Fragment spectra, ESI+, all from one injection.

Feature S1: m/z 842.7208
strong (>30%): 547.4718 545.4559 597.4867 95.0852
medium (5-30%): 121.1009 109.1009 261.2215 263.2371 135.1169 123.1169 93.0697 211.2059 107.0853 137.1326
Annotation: [M+NH4]+ of TG 50:5, C53H92O6 (rule-based lipid annotation). Eluted at 1570 s.
Annotated peaks: m/z 93.0697 C7H9+; m/z 95.0852 C7H11+; m/z 107.0853 C8H11+; m/z 109.1009 C8H13+; m/z 121.1009 C9H13+; m/z 123.1169 C9H15+; m/z 135.1169 C10H15+; m/z 137.1326 C10H17+; m/z 211.2059 C14H27O+; m/z 261.2215 C18H29O+; m/z 263.2371 C18H31O+; m/z 545.4559 C35H61O4+; m/z 547.4718 C35H63O4+; m/z 597.4867 C39H65O4+

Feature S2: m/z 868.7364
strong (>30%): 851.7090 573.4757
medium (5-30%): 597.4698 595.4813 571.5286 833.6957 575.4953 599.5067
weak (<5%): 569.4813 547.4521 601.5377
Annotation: Ion formula C55H98NO6+; adduct and structure open. Class: Glycerolipids. Eluted at 1579 s.
Annotated peaks: m/z 571.5286 C35H71O5+; m/z 573.4757 C36H63NO4+•; m/z 595.4813 C35H65NO6+•; m/z 851.7090 C55H95O6+ loss of NH3

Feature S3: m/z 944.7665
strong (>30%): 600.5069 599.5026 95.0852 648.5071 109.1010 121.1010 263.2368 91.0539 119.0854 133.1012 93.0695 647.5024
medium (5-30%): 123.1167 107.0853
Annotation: Level 3: TG 58:10 | C61H98O6 | [M+NH4]+. Eluted at 1579 s.
Annotated peaks: m/z 91.0539 C7H7+; m/z 93.0695 C7H9+; m/z 95.0852 C7H11+; m/z 107.0853 C8H11+; m/z 109.1010 C8H13+; m/z 119.0854 C9H11+; m/z 121.1010 C9H13+; m/z 123.1167 C9H15+; m/z 133.1012 C10H13+; m/z 263.2368 C18H31O+; m/z 599.5026 C39H67O4+; m/z 647.5024 C43H67O4+

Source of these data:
Sample origin: Homo sapiens
Sample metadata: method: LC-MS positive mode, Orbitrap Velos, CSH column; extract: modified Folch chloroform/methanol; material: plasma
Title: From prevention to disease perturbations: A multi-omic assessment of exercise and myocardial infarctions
